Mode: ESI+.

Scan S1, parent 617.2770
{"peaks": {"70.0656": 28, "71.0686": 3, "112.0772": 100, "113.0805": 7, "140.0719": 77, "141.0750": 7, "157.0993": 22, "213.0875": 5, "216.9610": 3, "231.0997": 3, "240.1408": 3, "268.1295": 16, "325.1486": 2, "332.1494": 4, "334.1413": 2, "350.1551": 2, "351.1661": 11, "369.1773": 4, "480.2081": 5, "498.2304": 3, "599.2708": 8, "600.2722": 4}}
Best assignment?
C25H41N6O12+; most likely C25H40N6O12 as [M+H]+. No structure assigned. Likely class: Polypeptides.
Candidates for C25H40N6O12 [M+H]+, with the chance of each: CC(=O)N1CCCC1C(=O)NC(CCC(N)=O)C(=O)NC(C(=O)NC(CCC(=O)O)C(=O)NC(C(=O)O)C(C)O)C(C)O (in silico), p=0.19 | other, p=0.81
Assigned peaks: 70.0656 = C4H8N+ | 112.0772 = C6H10NO+ | 140.0719 = C7H10NO2+ | 213.0875 = C9H13N2O4+ | 599.2708 = C25H39N6O11+ loss of H2O

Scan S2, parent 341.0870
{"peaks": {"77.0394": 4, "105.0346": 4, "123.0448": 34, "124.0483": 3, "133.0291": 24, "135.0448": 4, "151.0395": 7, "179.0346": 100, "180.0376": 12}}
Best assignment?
[M+H]+ of Esculin (C15H16O9); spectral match. O=c1ccc2cc(OC3OC(CO)C(O)C(O)C3O)c(O)cc2o1 Regioisomers cannot be ruled out by MS2.
Assigned peaks: 77.0394 = C6H5+ | 105.0346 = C7H5O+ | 123.0448 = C7H7O2+ | 133.0291 = C8H5O2+ | 135.0448 = C8H7O2+ | 151.0395 = C8H7O3+ | 179.0346 = C9H7O4+

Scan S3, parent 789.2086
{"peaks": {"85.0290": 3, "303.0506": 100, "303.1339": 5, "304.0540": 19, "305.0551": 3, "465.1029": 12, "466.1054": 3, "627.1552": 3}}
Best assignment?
Ion formula C33H41O22+; adduct and structure open.
Assigned peaks: 303.0506 = C15H11O7+ | 465.1029 = C21H21O12+

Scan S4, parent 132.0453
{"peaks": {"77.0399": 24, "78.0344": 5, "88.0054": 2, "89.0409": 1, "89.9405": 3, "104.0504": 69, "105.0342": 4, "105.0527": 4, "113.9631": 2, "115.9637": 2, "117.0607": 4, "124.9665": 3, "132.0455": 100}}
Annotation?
Ion formula C8H6NO+; adduct and structure open.
Candidates for C8H5NO [M+H]+, with the chance of each: 4-cyanobenzaldehyde, N#Cc1ccc(C=O)cc1, p=0.09 | indol-5-one, O=C1C=CC2=NC=CC2=C1, p=0.04 | 3-methylidene-6-oxocyclohexa-1,4-diene-1-carbonitrile, C=C1C=CC(=O)C(C#N)=C1, p=0.03 | other, p=0.84
Assigned peaks: 77.0399 = C6H5+ loss of C2HNO | 78.0344 = C5H4N+ loss of C3H2O | 104.0504 = C7H6N+ loss of CO | 105.0342 = C7H5O+ loss of HCN | 132.0455 = C8H6NO+ precursor

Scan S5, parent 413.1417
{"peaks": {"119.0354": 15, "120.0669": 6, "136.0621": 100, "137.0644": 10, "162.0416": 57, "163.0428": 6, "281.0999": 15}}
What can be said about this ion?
Putatively N6-Threonylcarbamoyladenosine (C15H20N6O8, [M+H]+): CC(O)C(NC(=O)Nc1ncnc2c1ncn2C1OC(CO)C(O)C1O)C(=O)O.
Assigned peaks: 120.0669 = C4H10NO3+ (piece *NC(C(=O)O)C(C)O)

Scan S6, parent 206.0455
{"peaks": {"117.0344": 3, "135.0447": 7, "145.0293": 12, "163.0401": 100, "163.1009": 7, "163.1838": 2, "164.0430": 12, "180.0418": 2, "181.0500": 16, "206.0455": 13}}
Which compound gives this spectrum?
Ion formula C10H8NO4+; adduct and structure open. Likely class: Cinnamic acids and derivatives.
Assigned peaks: 135.0447 = C8H7O2+ loss of C2HNO2 | 145.0293 = C9H5O2+ loss of CH3NO2 | 163.0401 = C9H7O3+ loss of HNCO | 206.0455 = C10H8NO4+ precursor

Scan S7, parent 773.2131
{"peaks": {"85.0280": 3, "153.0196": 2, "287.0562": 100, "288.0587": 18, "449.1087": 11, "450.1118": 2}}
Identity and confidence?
Ion formula C33H41O21+; adduct and structure open.
Assigned peaks: 287.0562 = C15H11O6+ | 449.1087 = C21H21O11+

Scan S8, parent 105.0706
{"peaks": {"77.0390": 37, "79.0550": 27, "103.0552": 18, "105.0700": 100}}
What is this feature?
Ion formula C8H9+; adduct and structure open. Possibly formed in the source.
Assigned peaks: 77.0390 = C6H5+ loss of C2H4 | 79.0550 = C6H7+ loss of C2H2 | 105.0700 = C8H9+ precursor

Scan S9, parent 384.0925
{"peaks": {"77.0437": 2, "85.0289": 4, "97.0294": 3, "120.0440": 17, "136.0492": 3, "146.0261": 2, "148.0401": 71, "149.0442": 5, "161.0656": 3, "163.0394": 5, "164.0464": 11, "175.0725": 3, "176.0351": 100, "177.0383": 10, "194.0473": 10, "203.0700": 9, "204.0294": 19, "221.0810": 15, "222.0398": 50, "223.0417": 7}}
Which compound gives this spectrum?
C16H18NO10+; most likely C16H17NO10 as [M+H]+. No structure assigned.
Assigned peaks: 120.0440 = C7H6NO+ | 148.0401 = C8H6NO2+ | 163.0394 = C9H7O3+ | 176.0351 = C9H6NO3+ | 194.0473 = C9H8NO4+ | 203.0700 = C12H11O3+ | 204.0294 = C10H6NO4+ | 221.0810 = C12H13O4+ | 222.0398 = C10H8NO5+

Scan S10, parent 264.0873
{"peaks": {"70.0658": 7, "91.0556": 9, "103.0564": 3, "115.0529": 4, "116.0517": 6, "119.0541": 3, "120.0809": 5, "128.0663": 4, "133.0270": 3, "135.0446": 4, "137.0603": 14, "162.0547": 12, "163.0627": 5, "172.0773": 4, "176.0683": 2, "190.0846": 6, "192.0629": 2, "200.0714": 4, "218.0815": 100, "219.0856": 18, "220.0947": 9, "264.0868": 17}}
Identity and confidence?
C13H14NO5+; most likely C13H13NO5 as [M+H]+. No structure assigned.
Assigned peaks: 70.0658 = C4H8N+ | 91.0556 = C7H7+ | 120.0809 = C8H10N+ | 135.0446 = C8H7O2+ | 137.0603 = C8H9O2+ | 162.0547 = C9H8NO2+ | 172.0773 = C11H10NO+ loss of C2H4O4 | 200.0714 = C12H10NO2+ loss of CH2O2 + H2O | 218.0815 = C12H12NO3+ loss of CH2O2 | 264.0868 = C13H14NO5+ precursor

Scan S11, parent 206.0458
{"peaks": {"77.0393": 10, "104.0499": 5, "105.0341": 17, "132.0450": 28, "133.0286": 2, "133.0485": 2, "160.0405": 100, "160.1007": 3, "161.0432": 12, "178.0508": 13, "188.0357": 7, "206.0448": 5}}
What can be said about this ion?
Ion formula C10H8NO4+; adduct and structure open. Likely class: Quinolines and derivatives.
Assigned peaks: 77.0393 = C6H5+ | 104.0499 = C7H6N+ | 105.0341 = C7H5O+ | 132.0450 = C8H6NO+ loss of C2H2O3 | 160.0405 = C9H6NO2+ loss of CH2O2 | 178.0508 = C9H8NO3+ loss of CO | 188.0357 = C10H6NO3+ loss of H2O | 206.0448 = C10H8NO4+ precursor

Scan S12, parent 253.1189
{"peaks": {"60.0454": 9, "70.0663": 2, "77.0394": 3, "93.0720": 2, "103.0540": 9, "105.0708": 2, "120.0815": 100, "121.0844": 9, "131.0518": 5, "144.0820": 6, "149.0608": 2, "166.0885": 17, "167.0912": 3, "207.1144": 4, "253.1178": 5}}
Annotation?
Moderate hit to Ser-phe, NC(CO)C(=O)NC(Cc1ccccc1)C(=O)O; C12H16N2O4 as [M+H]+. The formula is firmer than the structure.
Assigned peaks: 60.0454 = C2H6NO+ | 70.0663 = C4H8N+ | 105.0708 = C8H9+ | 120.0815 = C8H10N+ | 144.0820 = C10H10N+ | 149.0608 = C9H9O2+ | 207.1144 = C11H15N2O2+ loss of CH2O2 | 253.1178 = C12H17N2O4+ precursor

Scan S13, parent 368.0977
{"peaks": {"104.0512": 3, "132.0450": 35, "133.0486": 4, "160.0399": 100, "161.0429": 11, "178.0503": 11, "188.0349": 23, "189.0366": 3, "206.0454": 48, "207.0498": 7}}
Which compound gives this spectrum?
C16H18NO9+; most likely C16H17NO9 as [M+H]+. No structure assigned.
Candidates for C16H17NO9 [M+H]+, with the chance of each: Xanthurenate-8-O-glucoside, O=C(O)c1cc(O)c2cccc(OC3OC(CO)C(O)C(O)C3O)c2n1, p=0.15 | other, p=0.85
Assigned peaks: 132.0450 = C8H6NO+ | 160.0399 = C9H6NO2+ | 178.0503 = C9H8NO3+ | 188.0349 = C10H6NO3+ | 206.0454 = C10H8NO4+

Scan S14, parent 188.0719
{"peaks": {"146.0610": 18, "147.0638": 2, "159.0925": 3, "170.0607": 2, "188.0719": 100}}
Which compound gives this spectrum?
Ion formula C11H10NO2+; adduct and structure open.
Assigned peaks: 146.0610 = C9H8NO+ loss of C2H2O | 170.0607 = C11H8NO+ loss of H2O | 188.0719 = C11H10NO2+ precursor

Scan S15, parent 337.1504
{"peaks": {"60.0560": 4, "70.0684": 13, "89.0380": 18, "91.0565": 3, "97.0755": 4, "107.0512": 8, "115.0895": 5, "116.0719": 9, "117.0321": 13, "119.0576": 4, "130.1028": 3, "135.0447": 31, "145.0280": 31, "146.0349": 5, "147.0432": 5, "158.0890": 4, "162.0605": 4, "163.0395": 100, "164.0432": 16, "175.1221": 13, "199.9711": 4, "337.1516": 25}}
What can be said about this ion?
C15H21N4O5+; most likely C15H20N4O5 as [M+H]+. No structure assigned.
Candidates for C15H20N4O5 [M+H]+, with the chance of each: N=C(N)NCCCC(NC(=O)C=Cc1ccc(O)c(O)c1)C(=O)O (in silico), p=0.13 | other, p=0.87
Assigned peaks: 89.0380 = C7H5+ | 116.0719 = C5H10NO2+ | 135.0447 = C8H7O2+ | 146.0349 = C7H4N3O+ | 163.0395 = C9H7O3+ | 337.1516 = C15H21N4O5+ precursor

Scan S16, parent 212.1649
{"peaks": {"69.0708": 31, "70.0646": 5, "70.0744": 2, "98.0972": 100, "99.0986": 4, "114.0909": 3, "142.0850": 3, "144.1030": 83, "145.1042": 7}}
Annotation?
Ion formula C12H22NO2+; adduct and structure open. Likely class: Carboxylic acids and derivatives.
Candidates for C12H21NO2 [M+H]+, with the chance of each: 1-(3-methylbut-2-enyl)azepane-2-carboxylic acid, CC(C)=CCN1CCCCCC1C(=O)O, p=0.33 | 3-methyl-1-(3-methylbut-2-enyl)piperidine-2-carboxylic acid, CC(C)=CCN1CCCC(C)C1C(=O)O, p=0.06 | CC(C)=CC[N+]1(C)CCCCC1C(=O)[O-] (in silico), p=0.05 | 2-methyl-1-(3-methylbut-2-enyl)piperidine-2-carboxylic acid, CC(C)=CCN1CCCCC1(C)C(=O)O, p=0.03 | other, p=0.53
Assigned peaks: 69.0708 = C5H9+ | 70.0646 = C4H8N+ | 98.0972 = C6H12N+ | 144.1030 = C7H14NO2+ loss of C5H8

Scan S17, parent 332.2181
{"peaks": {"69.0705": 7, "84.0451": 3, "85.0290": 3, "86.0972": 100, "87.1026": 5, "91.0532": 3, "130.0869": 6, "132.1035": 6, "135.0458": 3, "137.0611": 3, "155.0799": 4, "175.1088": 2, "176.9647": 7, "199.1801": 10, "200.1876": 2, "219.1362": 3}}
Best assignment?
C15H30N3O5+; most likely C15H29N3O5 as [M+H]+. No structure assigned.
Assigned peaks: 69.0705 = C5H9+ | 86.0972 = C5H12N+ | 130.0869 = C6H12NO2+ | 132.1035 = C6H14NO2+

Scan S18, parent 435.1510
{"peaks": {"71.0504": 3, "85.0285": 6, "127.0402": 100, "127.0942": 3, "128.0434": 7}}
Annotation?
C18H27O12+; most likely C18H26O12 as [M+H]+. No structure assigned.
Candidates for C18H26O12 [M+H]+, with the chance of each: Cc1occc(=O)c1OC1OC(COC2OC(C)C(O)C(O)C2O)C(O)C(O)C1O (in silico), p=0.10 | other, p=0.90
Assigned peaks: 85.0285 = C4H5O2+ | 127.0402 = C6H7O3+

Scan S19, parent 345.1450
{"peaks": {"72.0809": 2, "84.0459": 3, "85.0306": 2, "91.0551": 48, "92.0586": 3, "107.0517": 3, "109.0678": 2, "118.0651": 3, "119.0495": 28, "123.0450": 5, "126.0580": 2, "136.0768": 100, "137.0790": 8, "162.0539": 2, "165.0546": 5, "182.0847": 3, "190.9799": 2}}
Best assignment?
Level 3: C18H20N2O5 | [M+H]+ | Tyr-Tyr or isomer | NC(Cc1ccc(O)cc1)C(O)=NC(Cc1ccc(O)cc1)C(=O)O.
Assigned peaks: 91.0551 = C7H7+ | 118.0651 = C8H8N+ | 119.0495 = C8H7O+ | 136.0768 = C8H10NO+ | 165.0546 = C9H9O3+

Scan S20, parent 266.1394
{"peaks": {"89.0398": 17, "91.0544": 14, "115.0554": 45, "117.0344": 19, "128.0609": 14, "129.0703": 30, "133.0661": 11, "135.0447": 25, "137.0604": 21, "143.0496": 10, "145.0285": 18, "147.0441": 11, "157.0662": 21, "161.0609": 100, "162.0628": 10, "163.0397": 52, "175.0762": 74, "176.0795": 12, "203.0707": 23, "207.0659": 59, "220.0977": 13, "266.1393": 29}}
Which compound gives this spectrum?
Best ion formula, uncertain: C14H20NO4+.
Assigned peaks: 89.0398 = C7H5+ | 91.0544 = C7H7+ | 115.0554 = C9H7+ | 117.0344 = C8H5O+ | 129.0703 = C10H9+ | 133.0661 = C9H9O+ | 135.0447 = C8H7O2+ | 137.0604 = C8H9O2+ | 143.0496 = C10H7O+ | 145.0285 = C9H5O2+ | 147.0441 = C9H7O2+ | 157.0662 = C11H9O+ | 161.0609 = C10H9O2+ | 163.0397 = C9H7O3+ | 175.0762 = C11H11O2+ loss of C3H9NO2 | 203.0707 = C12H11O3+ loss of C2H9NO | 207.0659 = C11H11O4+ loss of C3H9N | 220.0977 = C12H14NO3+ loss of C2H6O | 266.1393 = C14H20NO4+ precursor
